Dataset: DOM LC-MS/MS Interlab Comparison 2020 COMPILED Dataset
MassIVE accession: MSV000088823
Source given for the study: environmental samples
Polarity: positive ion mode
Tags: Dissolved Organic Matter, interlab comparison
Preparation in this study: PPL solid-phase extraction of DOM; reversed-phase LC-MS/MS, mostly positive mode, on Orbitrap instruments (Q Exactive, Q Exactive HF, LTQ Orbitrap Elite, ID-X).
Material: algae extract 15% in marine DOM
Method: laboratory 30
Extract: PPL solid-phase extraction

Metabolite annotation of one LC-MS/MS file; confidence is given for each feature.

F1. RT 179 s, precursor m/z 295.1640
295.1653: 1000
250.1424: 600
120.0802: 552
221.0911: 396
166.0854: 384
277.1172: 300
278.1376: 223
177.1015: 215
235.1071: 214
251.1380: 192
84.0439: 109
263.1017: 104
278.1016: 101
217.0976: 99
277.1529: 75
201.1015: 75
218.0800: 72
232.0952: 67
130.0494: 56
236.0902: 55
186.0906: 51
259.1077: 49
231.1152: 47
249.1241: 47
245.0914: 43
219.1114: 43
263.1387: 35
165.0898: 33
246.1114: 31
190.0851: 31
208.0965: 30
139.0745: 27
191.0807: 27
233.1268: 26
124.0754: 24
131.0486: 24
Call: Best ion formula, uncertain: C15H23N2O4+.
Peaks: 295.1653 = precursor; 278.1376 = C15H20NO4+; 277.1529 = C15H21N2O3+; 251.1380 = C13H19N2O3+; 250.1424 = C14H20NO3+; 246.1114 = C14H16NO3+; 236.0902 = C12H14NO4+; 235.1071 = C12H15N2O3+; 233.1268 = C13H17N2O2+; 232.0952 = C13H14NO3+; 221.0911 = C11H13N2O3+; 219.1114 = C12H15N2O2+; 218.0800 = C12H12NO3+; 208.0965 = C11H14NO3+; 201.1015 = C12H13N2O+; 191.0807 = C10H11N2O2+; 190.0851 = C11H12NO2+; 186.0906 = C12H12NO+; 177.1015 = C10H13N2O+; 166.0854 = C9H12NO2+; 165.0898 = C10H13O2+; 139.0745 = C8H11O2+; 131.0486 = C9H7O+; 130.0494 = C5H8NO3+; 124.0754 = C7H10NO+; 120.0802 = C8H10N+; 84.0439 = C4H6NO+

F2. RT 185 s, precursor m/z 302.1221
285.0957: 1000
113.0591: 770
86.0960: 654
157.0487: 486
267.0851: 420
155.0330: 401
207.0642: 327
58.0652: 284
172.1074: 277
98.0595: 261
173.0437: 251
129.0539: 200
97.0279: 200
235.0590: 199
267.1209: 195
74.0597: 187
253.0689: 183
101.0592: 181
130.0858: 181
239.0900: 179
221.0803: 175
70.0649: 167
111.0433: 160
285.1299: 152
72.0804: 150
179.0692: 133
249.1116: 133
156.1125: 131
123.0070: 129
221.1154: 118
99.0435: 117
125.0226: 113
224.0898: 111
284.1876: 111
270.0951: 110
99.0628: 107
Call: Ion formula C13H20NO7+; adduct and structure open.
Peaks: 285.0957 = C13H17O7+; 270.0951 = C12H16NO6+; 267.0851 = C13H15O6+; 253.0689 = C12H13O6+; 239.0900 = C12H15O5+; 235.0590 = C12H11O5+; 224.0898 = C11H14NO4+; 221.0803 = C12H13O4+; 207.0642 = C11H11O4+; 179.0692 = C10H11O3+; 173.0437 = C7H9O5+; 157.0487 = C7H9O4+; 155.0330 = C7H7O4+; 129.0539 = C6H9O3+; 125.0226 = C6H5O3+; 113.0591 = C6H9O2+; 111.0433 = C6H7O2+; 101.0592 = C5H9O2+; 99.0435 = C5H7O2+; 97.0279 = C5H5O2+

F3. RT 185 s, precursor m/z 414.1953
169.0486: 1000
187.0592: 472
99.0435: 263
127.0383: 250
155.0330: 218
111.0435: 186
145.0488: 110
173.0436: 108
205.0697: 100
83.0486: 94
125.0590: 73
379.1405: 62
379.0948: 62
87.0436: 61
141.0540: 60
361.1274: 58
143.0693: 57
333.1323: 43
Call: Likely formula C16H28O11 ([M+NH4]+, ion C16H32NO11+). Likely class: Organooxygen compounds.
Peaks: 205.0697 = C8H13O6+; 187.0592 = C8H11O5+; 173.0436 = C7H9O5+; 169.0486 = C8H9O4+; 155.0330 = C7H7O4+; 145.0488 = C6H9O4+; 143.0693 = C7H11O3+; 141.0540 = C7H9O3+; 127.0383 = C6H7O3+; 125.0590 = C7H9O2+; 111.0435 = C6H7O2+; 99.0435 = C5H7O2+; 87.0436 = C4H7O2+; 83.0486 = C5H7O+

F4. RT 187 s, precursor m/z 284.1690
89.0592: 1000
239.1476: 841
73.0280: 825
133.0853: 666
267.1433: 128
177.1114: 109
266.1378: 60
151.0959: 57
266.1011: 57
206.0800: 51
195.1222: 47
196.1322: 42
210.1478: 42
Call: Likely formula C11H22O7 ([M+NH4]+, ion C11H26NO7+).
Peaks: 267.1433 = C11H23O7+; 239.1476 = C10H23O6+; 195.1222 = C8H19O5+; 177.1114 = C8H17O4+; 151.0959 = C6H15O4+; 133.0853 = C6H13O3+; 89.0592 = C4H9O2+; 73.0280 = C3H5O2+

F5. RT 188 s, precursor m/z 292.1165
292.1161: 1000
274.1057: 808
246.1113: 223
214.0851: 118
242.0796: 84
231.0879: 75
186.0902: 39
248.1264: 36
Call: Likely formula C15H17NO5 ([M+H]+, ion C15H18NO5+).
Peaks: 292.1161 = precursor; 274.1057 = C15H16NO4+; 248.1264 = C14H18NO3+; 246.1113 = C14H16NO3+; 242.0796 = C14H12NO3+; 214.0851 = C13H12NO2+; 186.0902 = C12H12NO+

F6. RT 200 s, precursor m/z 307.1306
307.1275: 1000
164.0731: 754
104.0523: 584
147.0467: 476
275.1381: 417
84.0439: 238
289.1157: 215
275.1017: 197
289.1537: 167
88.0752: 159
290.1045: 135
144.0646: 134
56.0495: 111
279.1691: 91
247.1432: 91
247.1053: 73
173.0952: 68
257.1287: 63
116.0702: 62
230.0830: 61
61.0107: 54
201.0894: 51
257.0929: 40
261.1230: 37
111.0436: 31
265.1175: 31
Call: Likely formula C12H22N2O5S ([M+H]+, ion C12H23N2O5S+). Likely class: Carboxylic acids and derivatives.
Structure candidates for C12H22N2O5S [M+H]+, most likely first: COC(=O)C(N)CCC(=O)NC(CCSC)C(=O)OC (in silico) 21%; not listed 79%
Peaks: 307.1275 = precursor; 290.1045 = C12H20NO5S+; 230.0830 = C10H16NO3S+; 164.0731 = C6H14NO2S+; 147.0467 = C6H11O2S+; 144.0646 = C6H10NO3+; 116.0702 = C5H10NO2+; 111.0436 = C6H7O2+; 104.0523 = C4H10NS+; 88.0752 = C4H10NO+; 84.0439 = C4H6NO+; 61.0107 = C2H5S+; 56.0495 = C3H6N+

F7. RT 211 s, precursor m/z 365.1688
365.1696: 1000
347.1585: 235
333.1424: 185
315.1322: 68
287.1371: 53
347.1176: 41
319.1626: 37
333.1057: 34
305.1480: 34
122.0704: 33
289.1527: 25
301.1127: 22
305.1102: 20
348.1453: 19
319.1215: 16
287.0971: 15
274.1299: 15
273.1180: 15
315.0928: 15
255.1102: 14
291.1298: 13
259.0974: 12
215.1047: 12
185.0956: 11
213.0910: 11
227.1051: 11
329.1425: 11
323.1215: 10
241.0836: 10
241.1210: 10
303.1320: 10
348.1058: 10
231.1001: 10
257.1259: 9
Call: Ion formula C18H25N2O6+; adduct and structure open.
Peaks: 365.1696 = precursor; 347.1585 = C18H23N2O5+; 333.1424 = C17H21N2O5+; 323.1215 = C15H19N2O6+; 319.1626 = C17H23N2O4+; 315.1322 = C17H19N2O4+; 305.1480 = C16H21N2O4+; 303.1320 = C16H19N2O4+; 289.1527 = C16H21N2O3+; 287.1371 = C16H19N2O3+; 241.1210 = C16H17O2+; 231.1001 = C14H15O3+; 227.1051 = C15H15O2+; 215.1047 = C14H15O2+; 185.0956 = C13H13O+

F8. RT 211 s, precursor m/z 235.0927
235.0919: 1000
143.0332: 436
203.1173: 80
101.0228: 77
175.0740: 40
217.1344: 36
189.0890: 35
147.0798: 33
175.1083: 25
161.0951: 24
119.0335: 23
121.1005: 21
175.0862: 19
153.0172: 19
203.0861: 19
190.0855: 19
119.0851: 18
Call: Ion formula C11H16NaO4+; adduct and structure open. This ion alone may not settle the call.
Peaks: 235.0919 = precursor; 175.0740 = C11H11O2+; 161.0951 = C11H13O+; 147.0798 = C10H11O+; 143.0332 = C6H7O4+; 121.1005 = C9H13+; 119.0851 = C9H11+; 119.0335 = C4H7O4+; 101.0228 = C4H5O3+
